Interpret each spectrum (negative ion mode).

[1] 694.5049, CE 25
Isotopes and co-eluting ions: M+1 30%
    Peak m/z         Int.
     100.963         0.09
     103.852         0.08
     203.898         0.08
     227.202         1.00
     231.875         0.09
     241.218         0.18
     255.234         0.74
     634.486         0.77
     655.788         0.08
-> Ion formula C36H73NO9P-; adduct and structure open. Likely class: Glycerophospholipids. Retention time: 8.0 min.
Assigned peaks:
- m/z 227.202 C14H27O2-
- m/z 241.218 C15H29O2-
- m/z 255.234 C16H31O2-

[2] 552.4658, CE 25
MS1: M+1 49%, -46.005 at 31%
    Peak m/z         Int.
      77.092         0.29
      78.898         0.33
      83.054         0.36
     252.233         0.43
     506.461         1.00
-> Ion formula C33H62NO5-; adduct and structure open. Retention time: 8.3 min.
Assigned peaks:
- m/z 252.233 C16H30NO-
- m/z 506.461 C32H60NO3-

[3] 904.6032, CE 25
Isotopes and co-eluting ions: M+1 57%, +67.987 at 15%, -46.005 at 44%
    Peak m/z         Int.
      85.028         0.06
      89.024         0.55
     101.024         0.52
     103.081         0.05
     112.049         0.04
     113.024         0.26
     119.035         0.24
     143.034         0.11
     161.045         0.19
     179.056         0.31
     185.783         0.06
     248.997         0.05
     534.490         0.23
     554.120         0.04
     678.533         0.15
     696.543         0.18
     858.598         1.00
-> Ion formula C47H86NO15-; adduct and structure open. Retention time: 8.1 min.
Assigned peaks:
- m/z 101.024 C4H5O3-
- m/z 119.035 C4H7O4-
- m/z 143.034 C6H7O4-
- m/z 161.045 C6H9O5-
- m/z 179.056 C6H11O6-
- m/z 534.490 C34H64NO3-
- m/z 678.533 C40H72NO7-
- m/z 696.543 C40H74NO8-
- m/z 858.598 C46H84NO13-

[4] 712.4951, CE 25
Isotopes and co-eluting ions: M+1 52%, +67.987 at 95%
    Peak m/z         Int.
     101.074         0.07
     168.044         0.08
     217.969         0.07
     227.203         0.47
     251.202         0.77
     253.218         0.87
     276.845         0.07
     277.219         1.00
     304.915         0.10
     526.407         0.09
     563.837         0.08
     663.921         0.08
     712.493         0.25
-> C39H71NO8P-; most likely C39H72NO8P as [M-H]-. No structure assigned. Likely class: Glycerophospholipids. Retention time: 7.5 min.
Assigned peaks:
- m/z 168.044 C4H11NO4P-
- m/z 227.203 C14H27O2-
- m/z 251.202 C16H27O2-
- m/z 253.218 C16H29O2-
- m/z 277.219 C18H29O2-
- m/z 712.493 precursor

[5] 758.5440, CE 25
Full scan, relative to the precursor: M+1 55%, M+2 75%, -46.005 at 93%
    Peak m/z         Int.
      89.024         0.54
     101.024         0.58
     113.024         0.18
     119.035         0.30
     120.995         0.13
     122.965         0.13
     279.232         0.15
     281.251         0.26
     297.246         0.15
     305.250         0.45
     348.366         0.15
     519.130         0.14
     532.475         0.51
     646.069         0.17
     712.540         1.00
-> Ion formula C41H76NO11-; adduct and structure open. Retention time: 8.2 min.
Assigned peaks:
- m/z 101.024 C4H5O3-
- m/z 113.024 C5H5O3-
- m/z 119.035 C4H7O4-
- m/z 305.250 C20H33O2-
- m/z 348.366 C24H46N-
- m/z 532.475 C34H62NO3-
- m/z 712.540 C40H74NO9-

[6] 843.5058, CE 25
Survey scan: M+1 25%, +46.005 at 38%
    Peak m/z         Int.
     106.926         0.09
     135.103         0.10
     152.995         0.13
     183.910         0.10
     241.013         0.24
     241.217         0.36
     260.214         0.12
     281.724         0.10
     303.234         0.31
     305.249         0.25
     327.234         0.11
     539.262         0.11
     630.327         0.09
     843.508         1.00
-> Lipid: PI 15:0_20:4 (C44H77O13P, [M-H]-). Retention time: 7.6 min.
Assigned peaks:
- m/z 135.103 C6H15O3-
- m/z 152.995 C3H6O5P-
- m/z 241.013 C6H10O8P-
- m/z 241.217 C15H29O2-
- m/z 303.234 C20H31O2-
- m/z 305.249 C20H33O2-
- m/z 327.234 C22H31O2-
- m/z 843.508 precursor

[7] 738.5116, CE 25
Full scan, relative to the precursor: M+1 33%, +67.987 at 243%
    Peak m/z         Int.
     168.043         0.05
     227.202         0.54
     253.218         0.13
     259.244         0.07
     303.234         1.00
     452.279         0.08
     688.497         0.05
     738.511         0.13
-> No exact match. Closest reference: PE 38:4 ([M-H]- 766.5392), shifted by -28.0313 (-C2H4). Formula C41H74NO8P, [M-H]-. The link is tentative. Retention time: 8.2 min.
Assigned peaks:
- m/z 227.202 C14H27O2-
- m/z 259.244 C19H31-
- m/z 303.234 C20H31O2-
- m/z 452.279 C21H43NO7P-
- m/z 738.511 precursor

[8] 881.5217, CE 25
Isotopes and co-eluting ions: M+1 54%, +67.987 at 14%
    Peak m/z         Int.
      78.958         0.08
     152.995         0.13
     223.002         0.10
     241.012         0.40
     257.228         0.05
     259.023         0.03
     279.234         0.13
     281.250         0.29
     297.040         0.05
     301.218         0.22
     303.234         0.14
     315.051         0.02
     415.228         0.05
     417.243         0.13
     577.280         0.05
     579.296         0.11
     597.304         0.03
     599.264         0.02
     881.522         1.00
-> PI 38:6, C47H79O13P, [M-H]-; phosphatidylinositol by its class-specific fragments. Retention time: 7.5 min.
Assigned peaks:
- m/z 152.995 C3H6O5P-
- m/z 223.002 C6H8O7P-
- m/z 241.012 C6H10O8P-
- m/z 257.228 C19H29-
- m/z 259.023 C6H12O9P-
- m/z 279.234 C18H31O2-
- m/z 281.250 C18H33O2-
- m/z 297.040 C9H14O9P-
- m/z 301.218 C20H29O2-
- m/z 303.234 C20H31O2-
- m/z 415.228 C21H36O6P-
- m/z 417.243 C21H38O6P-
- m/z 577.280 C27H46O11P-
- m/z 579.296 C27H48O11P-
- m/z 599.264 C29H44O11P-
- m/z 881.522 precursor

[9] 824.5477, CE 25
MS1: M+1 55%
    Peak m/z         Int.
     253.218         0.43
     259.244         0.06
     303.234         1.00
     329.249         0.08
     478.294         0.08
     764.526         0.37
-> Lipid: PC 16:1_20:4 (C44H78NO8P, [M+HCOO]-). Retention time: 8.3 min.
Assigned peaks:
- m/z 253.218 C16H29O2-
- m/z 259.244 C19H31-
- m/z 303.234 C20H31O2-
- m/z 329.249 C22H33O2-
- m/z 478.294 C23H45NO7P-
- m/z 764.526 C43H75NO8P-

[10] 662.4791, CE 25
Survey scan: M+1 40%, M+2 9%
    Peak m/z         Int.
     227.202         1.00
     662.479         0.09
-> Ion formula C35H69NO8P-; adduct and structure open. Likely class: Glycerophospholipids. Retention time: 7.9 min.
Assigned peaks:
- m/z 227.202 C14H27O2-
- m/z 662.479 precursor

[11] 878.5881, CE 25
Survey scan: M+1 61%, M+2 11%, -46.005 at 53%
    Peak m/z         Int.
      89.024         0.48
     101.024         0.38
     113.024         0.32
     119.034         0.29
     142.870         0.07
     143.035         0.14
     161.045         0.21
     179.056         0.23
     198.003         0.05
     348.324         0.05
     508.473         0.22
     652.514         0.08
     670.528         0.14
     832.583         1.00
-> Ion formula C45H84NO15-; adduct and structure open. Retention time: 7.9 min.
Assigned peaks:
- m/z 101.024 C4H5O3-
- m/z 113.024 C5H5O3-
- m/z 143.035 C6H7O4-
- m/z 179.056 C6H11O6-
- m/z 670.528 C38H72NO8-
- m/z 832.583 C44H82NO13-

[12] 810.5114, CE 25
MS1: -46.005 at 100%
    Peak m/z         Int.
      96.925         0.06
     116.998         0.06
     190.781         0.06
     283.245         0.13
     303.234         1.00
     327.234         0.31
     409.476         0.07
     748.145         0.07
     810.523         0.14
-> Ion formula C47H73NO8P-; adduct and structure open. Likely class: Glycerophospholipids. Retention time: 8.3 min.
Assigned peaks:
- m/z 303.234 C20H31O2-
- m/z 327.234 C22H31O2-

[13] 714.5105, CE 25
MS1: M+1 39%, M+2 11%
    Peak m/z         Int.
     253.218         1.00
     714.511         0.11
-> C39H73NO8P-; most likely C39H74NO8P as [M-H]-. No structure assigned. Likely class: Glycerophospholipids. Retention time: 8.2 min.
Structure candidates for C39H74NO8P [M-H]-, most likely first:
- CCCCCCC=CCCCCCCCC(=O)OCC(COP(=O)(O)OCCN(C)C)OC(=O)CCCCCCCC=CCCCCCC, p=22%
- something else, p=78%
Assigned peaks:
- m/z 253.218 C16H29O2-
- m/z 714.511 precursor

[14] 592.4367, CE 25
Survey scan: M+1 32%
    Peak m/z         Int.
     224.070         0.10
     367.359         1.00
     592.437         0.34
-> Best ion formula, uncertain: C31H63NO7P-. Likely class: Glycerophospholipids. Retention time: 7.6 min.
Assigned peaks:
- m/z 224.070 C7H15NO5P-
- m/z 367.359 C24H47O2-
- m/z 592.437 precursor

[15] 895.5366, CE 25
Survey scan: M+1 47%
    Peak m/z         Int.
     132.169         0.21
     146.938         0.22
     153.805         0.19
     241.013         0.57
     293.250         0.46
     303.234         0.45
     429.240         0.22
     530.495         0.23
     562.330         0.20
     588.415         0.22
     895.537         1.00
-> phosphatidylinositol; PI 19:2_20:4; C48H81O13P; [M-H]-. Double-bond positions are not determined. Retention time: 8.1 min.
Assigned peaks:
- m/z 241.013 C6H10O8P-
- m/z 293.250 C19H33O2-
- m/z 303.234 C20H31O2-
- m/z 562.330 C28H51O9P-•
- m/z 895.537 precursor

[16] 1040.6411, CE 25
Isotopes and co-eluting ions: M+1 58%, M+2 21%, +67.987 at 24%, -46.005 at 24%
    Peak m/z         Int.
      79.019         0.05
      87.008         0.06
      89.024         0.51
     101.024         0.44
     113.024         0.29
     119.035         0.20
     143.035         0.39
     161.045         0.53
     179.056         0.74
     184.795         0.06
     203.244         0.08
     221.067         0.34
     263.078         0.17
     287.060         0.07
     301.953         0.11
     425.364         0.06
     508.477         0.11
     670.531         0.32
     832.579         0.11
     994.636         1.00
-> Ion formula C51H94NO20-; adduct and structure open. Likely class: Sphingolipids. Retention time: 7.6 min.
Assigned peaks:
- m/z 79.019 C5H3O-
- m/z 119.035 C4H7O4-
- m/z 143.035 C6H7O4-
- m/z 161.045 C6H9O5-
- m/z 179.056 C6H11O6-
- m/z 221.067 C8H13O7-
- m/z 263.078 C10H15O8-
- m/z 425.364 C26H49O4-
- m/z 994.636 C50H92NO18-

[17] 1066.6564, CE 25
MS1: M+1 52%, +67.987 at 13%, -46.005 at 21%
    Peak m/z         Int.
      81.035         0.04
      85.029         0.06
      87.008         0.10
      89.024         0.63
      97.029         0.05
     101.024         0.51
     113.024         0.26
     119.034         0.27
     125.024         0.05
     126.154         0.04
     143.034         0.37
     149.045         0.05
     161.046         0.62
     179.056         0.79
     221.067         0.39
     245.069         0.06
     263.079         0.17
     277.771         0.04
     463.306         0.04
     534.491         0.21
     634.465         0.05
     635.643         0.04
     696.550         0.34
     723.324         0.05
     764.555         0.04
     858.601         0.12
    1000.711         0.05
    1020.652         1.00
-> Ion formula C53H96NO20-; adduct and structure open. Retention time: 7.8 min.
Assigned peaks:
- m/z 81.035 C5H5O-
- m/z 97.029 C5H5O2-
- m/z 113.024 C5H5O3-
- m/z 143.034 C6H7O4-
- m/z 149.045 C5H9O5-
- m/z 161.046 C6H9O5-
- m/z 179.056 C6H11O6-
- m/z 221.067 C8H13O7-
- m/z 263.079 C10H15O8-
- m/z 764.555 C40H78NO12-
- m/z 1020.652 C52H94NO18-

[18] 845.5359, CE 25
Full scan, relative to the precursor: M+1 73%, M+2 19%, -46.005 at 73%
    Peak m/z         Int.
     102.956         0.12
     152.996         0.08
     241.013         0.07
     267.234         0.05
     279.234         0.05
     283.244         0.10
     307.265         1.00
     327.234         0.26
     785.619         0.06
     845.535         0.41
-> Level 3: PG 20:2_22:6 | C48H79O10P | [M-H]-. Retention time: 7.9 min.
Assigned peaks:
- m/z 152.996 C3H6O5P-
- m/z 241.013 C6H10O8P-
- m/z 267.234 C17H31O2-
- m/z 279.234 C18H31O2-
- m/z 283.244 C21H31-
- m/z 307.265 C20H35O2-
- m/z 327.234 C22H31O2-
- m/z 845.535 precursor

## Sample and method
Species: Homo sapiens
Mass spectrometer: ABI Sciex 6600 TripleTOF
Preparation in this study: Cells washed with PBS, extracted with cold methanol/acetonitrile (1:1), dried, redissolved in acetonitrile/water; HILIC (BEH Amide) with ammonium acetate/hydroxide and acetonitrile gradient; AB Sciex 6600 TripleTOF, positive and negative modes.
Genotype: wild type
Strain: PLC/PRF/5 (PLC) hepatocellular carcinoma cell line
Material: Cultured cells
This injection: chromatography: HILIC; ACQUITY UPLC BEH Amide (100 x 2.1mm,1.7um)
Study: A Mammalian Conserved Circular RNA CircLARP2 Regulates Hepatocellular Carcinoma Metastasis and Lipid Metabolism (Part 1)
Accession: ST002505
